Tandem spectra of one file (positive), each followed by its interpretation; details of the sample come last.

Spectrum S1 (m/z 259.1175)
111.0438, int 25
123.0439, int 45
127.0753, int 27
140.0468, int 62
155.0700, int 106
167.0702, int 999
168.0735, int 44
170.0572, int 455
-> Ion C12H19O6+, likely [M+H]+ of C12H18O6; structure open. Class: Benzene and substituted derivatives. (p = 1.00). Observed at 4.6 min.
Peak formulas, by exact mass: m/z 170.0572 C8H10O4+•; m/z 167.0702 C9H11O3+ (C3H8O3 lost); m/z 155.0700 C8H11O3+; m/z 123.0439 C7H7O2+
Possible structures for C12H18O6 [M+H]+ (probability): 0.30 3-[4-(hydroxymethyl)-2,6-dimethoxyphenoxy]propane-1,2-diol, COc1cc(CO)cc(OC)c1OCC(O)CO; 0.06 COc1cc(CO)cc(OC)c1OC(CO)CO (in silico); 0.64 something else

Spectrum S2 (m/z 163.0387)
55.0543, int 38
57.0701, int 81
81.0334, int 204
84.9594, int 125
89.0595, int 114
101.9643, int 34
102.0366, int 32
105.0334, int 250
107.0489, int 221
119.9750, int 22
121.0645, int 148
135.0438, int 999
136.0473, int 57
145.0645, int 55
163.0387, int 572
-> Ion formula C9H7O3+; adduct and structure open. (p = 1.00). Observed at 4.7 min.
Peak formulas, by exact mass: m/z 163.0387 precursor; m/z 135.0438 C8H7O2+ (CO lost); m/z 107.0489 C7H7O+ (C2O2 lost); m/z 105.0334 C7H5O+ (C2H2O2 lost); m/z 81.0334 C5H5O+ (C4H2O2 lost)

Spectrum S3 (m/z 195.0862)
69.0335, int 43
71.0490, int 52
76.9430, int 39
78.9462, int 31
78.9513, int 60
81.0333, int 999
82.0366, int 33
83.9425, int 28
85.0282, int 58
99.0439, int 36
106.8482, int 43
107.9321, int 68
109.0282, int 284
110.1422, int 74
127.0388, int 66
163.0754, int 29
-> C7H14O6, [M+H]+: Quebrachitol or an isomer (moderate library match). OC1C(O)C(O)C(O)C(OC)C1O. Observed at 4.8 min.
Peak formulas, by exact mass: m/z 127.0388 C6H7O3+ (CH8O3 lost); m/z 109.0282 C6H5O2+ (CH10O4 lost); m/z 99.0439 C5H7O2+ (C2H8O4 lost); m/z 85.0282 C4H5O2+; m/z 81.0333 C5H5O+; m/z 71.0490 C4H7O+; m/z 69.0335 C4H5O+

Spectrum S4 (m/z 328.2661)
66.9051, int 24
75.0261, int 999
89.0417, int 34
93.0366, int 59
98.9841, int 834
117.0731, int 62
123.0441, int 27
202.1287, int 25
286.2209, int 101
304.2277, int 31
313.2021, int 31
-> Not annotated. Observed at 4.8 min.

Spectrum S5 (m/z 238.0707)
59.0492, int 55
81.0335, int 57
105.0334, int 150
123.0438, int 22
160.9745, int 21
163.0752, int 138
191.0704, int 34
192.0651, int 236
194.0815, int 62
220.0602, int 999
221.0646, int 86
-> Ion C11H12NO5+, likely [M+H]+ of C11H11NO5; structure open. (p = 0.98). Observed at 4.8 min.
Peak formulas, by exact mass: m/z 220.0602 C11H10NO4+ (H2O lost); m/z 194.0815 C10H12NO3+ (CO2 lost); m/z 192.0651 C10H10NO3+ (CH2O2 lost); m/z 163.0752 C10H11O2+ (CHNO3 lost); m/z 105.0334 C7H5O+; m/z 81.0335 C5H5O+; m/z 59.0492 C3H7O+

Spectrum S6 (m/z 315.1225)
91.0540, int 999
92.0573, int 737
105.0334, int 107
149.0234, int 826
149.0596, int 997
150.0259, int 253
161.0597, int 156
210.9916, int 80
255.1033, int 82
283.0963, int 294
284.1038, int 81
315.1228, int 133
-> Ion C18H19O5+, likely [M+H]+ of C18H18O5; structure open. (p = 0.92). Observed at 4.9 min.
Peak formulas, by exact mass: m/z 315.1228 precursor; m/z 283.0963 C17H15O4+ (CH4O lost); m/z 161.0597 C10H9O2+; m/z 149.0596 C9H9O2+; m/z 149.0234 C8H5O3+; m/z 105.0334 C7H5O+; m/z 91.0540 C7H7+

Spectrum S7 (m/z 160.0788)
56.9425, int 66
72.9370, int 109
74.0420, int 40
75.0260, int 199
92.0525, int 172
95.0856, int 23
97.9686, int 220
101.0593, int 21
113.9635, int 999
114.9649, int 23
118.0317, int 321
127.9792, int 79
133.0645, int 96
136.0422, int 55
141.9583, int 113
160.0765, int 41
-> Unassigned. Observed at 5.1 min.

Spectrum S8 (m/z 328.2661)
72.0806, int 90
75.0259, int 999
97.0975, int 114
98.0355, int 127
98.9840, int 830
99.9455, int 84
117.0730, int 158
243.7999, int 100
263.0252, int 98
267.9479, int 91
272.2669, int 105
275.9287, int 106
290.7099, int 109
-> Not annotated. Observed at 5.2 min.

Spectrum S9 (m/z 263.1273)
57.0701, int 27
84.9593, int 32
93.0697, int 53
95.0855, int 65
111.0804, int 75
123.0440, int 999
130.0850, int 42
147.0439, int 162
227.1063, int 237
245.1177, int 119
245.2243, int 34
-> Ion formula C15H19O4+; adduct and structure open. (p = 0.98). Observed at 5.5 min.
Peak formulas, by exact mass: m/z 245.1177 C15H17O3+ (H2O lost); m/z 227.1063 C15H15O2+ (2 H2O lost); m/z 147.0439 C9H7O2+; m/z 123.0440 C7H7O2+; m/z 111.0804 C7H11O+; m/z 95.0855 C7H11+; m/z 93.0697 C7H9+

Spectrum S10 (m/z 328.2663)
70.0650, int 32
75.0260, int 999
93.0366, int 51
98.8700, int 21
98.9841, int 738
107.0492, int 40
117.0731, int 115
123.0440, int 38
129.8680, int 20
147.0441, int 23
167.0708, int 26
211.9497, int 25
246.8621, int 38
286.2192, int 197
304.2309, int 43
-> No confident match or formula. Observed at 5.7 min.

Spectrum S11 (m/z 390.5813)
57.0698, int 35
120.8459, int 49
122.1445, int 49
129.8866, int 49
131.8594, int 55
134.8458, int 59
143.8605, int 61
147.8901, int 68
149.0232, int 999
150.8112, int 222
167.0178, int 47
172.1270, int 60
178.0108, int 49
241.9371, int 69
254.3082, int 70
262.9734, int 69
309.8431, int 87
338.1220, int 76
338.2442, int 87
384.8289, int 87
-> Unknown. Observed at 5.8 min.

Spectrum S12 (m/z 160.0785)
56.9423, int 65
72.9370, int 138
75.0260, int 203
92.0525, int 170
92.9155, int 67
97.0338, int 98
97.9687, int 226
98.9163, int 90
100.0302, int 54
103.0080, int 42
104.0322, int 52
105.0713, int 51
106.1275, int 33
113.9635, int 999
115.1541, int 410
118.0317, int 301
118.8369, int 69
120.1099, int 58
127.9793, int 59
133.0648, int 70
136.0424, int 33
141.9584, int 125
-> Unassigned. Observed at 5.8 min.

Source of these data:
The study covers: Aspergillaceae sp., Meruliaceae sp.
Acquired on: Q Exactive Plus
Material: unwetted wood shavings
Extract: 50/50 methanol/water
Study: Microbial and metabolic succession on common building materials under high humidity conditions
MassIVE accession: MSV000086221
